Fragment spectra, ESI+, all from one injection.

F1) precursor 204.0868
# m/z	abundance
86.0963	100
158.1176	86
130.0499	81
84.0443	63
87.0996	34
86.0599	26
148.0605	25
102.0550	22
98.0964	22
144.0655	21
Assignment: Ion C8H14NO5+, likely [M+H]+ of C8H13NO5; structure open. Confidence 0.92. Retention time: 1.2 min.
Peaks: m/z 148.0605 C5H10NO4+ (C3H4O lost); m/z 144.0655 C6H10NO3+ (C2H4O2 lost); m/z 130.0499 C5H8NO3+ (C3H6O2 lost); m/z 102.0550 C4H8NO2+; m/z 98.0964 C6H12N+; m/z 86.0963 C5H12N+; m/z 86.0599 C4H8NO+; m/z 84.0443 C4H6NO+
Possible structures for C8H13NO5 [M+H]+ (probability): 2-(propanoylamino)pentanedioic acid, CCC(=O)NC(CCC(=O)O)C(=O)O: 24%; something else: 76%

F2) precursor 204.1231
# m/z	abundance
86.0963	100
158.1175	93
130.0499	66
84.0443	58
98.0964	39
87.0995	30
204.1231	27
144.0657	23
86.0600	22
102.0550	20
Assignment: The ion is C9H18NO4+. Confidence 1.00. Retention time: 1.1 min.
Peaks: m/z 204.1231 C9H18NO4+ (precursor); m/z 158.1175 C8H16NO2+ (CH2O2 lost); m/z 144.0657 C6H10NO3+ (C3H8O lost); m/z 130.0499 C5H8NO3+ (C4H10O lost); m/z 102.0550 C4H8NO2+; m/z 98.0964 C6H12N+; m/z 86.0963 C5H12N+; m/z 86.0600 C4H8NO+; m/z 84.0443 C4H6NO+

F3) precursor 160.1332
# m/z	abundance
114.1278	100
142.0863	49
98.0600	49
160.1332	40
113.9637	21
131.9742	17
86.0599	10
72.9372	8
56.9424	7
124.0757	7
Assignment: The ion is C8H18NO2+. Likely class: Carboxylic acids and derivatives. Confidence 1.00. Retention time: 1.1 min.
Peaks: m/z 160.1332 C8H18NO2+ (precursor); m/z 114.1278 C7H16N+ (CH2O2 lost); m/z 98.0600 C5H8NO+ (C3H10O lost); m/z 86.0599 C4H8NO+ (C4H10O lost)

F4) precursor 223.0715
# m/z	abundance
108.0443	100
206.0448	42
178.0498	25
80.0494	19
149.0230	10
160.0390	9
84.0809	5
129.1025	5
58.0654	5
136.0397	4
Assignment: Ion formula probably C10H11N2O4+. Confidence 0.64. Retention time: 1.2 min.
Peaks: m/z 206.0448 C10H8NO4+ (NH3 lost); m/z 178.0498 C9H8NO3+ (CH3NO lost); m/z 160.0390 C9H6NO2+ (CH5NO2 lost); m/z 149.0230 C8H5O3+ (C2H6N2O lost); m/z 136.0397 C7H6NO2+ (C3H5NO2 lost); m/z 108.0443 C6H6NO+; m/z 80.0494 C5H6N+

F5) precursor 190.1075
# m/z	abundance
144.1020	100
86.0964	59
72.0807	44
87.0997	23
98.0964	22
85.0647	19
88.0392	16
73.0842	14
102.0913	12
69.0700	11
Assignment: The ion is C8H16NO4+. Confidence 1.00. Retention time: 1.1 min.
Peaks: m/z 144.1020 C7H14NO2+ (CH2O2 lost); m/z 102.0913 C5H12NO+ (C3H4O3 lost); m/z 98.0964 C6H12N+ (C2H4O4 lost); m/z 88.0392 C3H6NO2+; m/z 86.0964 C5H12N+; m/z 85.0647 C5H9O+; m/z 72.0807 C4H10N+; m/z 69.0700 C5H9+

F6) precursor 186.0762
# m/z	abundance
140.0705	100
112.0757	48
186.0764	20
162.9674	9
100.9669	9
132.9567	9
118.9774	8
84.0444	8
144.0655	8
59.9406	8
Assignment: The ion is C8H12NO4+. Confidence 1.00. Retention time: 1.2 min.
Peaks: m/z 186.0764 C8H12NO4+ (precursor); m/z 144.0655 C6H10NO3+ (C2H2O lost); m/z 140.0705 C7H10NO2+ (CH2O2 lost); m/z 112.0757 C6H10NO+ (C2H2O3 lost); m/z 84.0444 C4H6NO+
Possible structures for C8H11NO4 [M+H]+ (probability): 1-(2-oxopropanoyl)pyrrolidine-2-carboxylic acid, CC(=O)C(=O)N1CCCC1C(=O)O: 15%; something else: 85%

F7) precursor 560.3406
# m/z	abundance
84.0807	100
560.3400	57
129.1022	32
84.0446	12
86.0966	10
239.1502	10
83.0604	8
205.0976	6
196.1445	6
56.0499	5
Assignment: Ion C24H46N7O8+, likely [M+H]+ of C24H45N7O8; structure open. Likely class: Carboxylic acids and derivatives. Confidence 0.95. Retention time: 1.2 min.
Peaks: m/z 560.3400 C24H46N7O8+ (precursor); m/z 239.1502 C11H19N4O2+; m/z 205.0976 C11H13N2O2+; m/z 196.1445 C10H18N3O+; m/z 129.1022 C6H13N2O+; m/z 86.0966 C5H12N+; m/z 84.0807 C5H10N+; m/z 84.0446 C4H6NO+; m/z 83.0604 C4H7N2+; m/z 56.0499 C3H6N+
Possible structures for C24H45N7O8 [M+H]+ (probability): CC(C)CC(NC(=O)C(C)NC(=O)C(NC(=O)C(CCC(N)=O)NC(=O)C(N)CCCCN)C(C)O)C(=O)O (in silico): 12%; something else: 88%

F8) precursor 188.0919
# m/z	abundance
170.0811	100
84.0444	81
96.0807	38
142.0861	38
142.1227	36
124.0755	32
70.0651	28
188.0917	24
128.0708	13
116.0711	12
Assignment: Ion C8H14NO4+, likely [M+H]+ of C8H13NO4; structure open. Confidence 0.81. Retention time: 1.1 min.
Peaks: m/z 188.0917 C8H14NO4+ (precursor); m/z 170.0811 C8H12NO3+ (H2O lost); m/z 142.0861 C7H12NO2+ (CH2O2 lost); m/z 128.0708 C6H10NO2+ (C2H4O2 lost); m/z 124.0755 C7H10NO+ (CH2O2 + H2O lost); m/z 116.0711 C5H10NO2+ (C3H4O2 lost); m/z 96.0807 C6H10N+ (C2H4O4 lost); m/z 84.0444 C4H6NO+; m/z 70.0651 C4H8N+

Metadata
Sample origin: Mus musculus
MS platform: Q Exactive
Study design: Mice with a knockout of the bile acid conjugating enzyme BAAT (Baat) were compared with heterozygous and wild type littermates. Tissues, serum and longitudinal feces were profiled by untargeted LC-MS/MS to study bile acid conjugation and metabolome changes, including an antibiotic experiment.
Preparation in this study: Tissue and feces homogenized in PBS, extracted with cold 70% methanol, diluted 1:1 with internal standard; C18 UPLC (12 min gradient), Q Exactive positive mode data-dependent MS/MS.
Extract: 70% methanol
Material: cecum
Title: BAAT knockout mouse metabolome
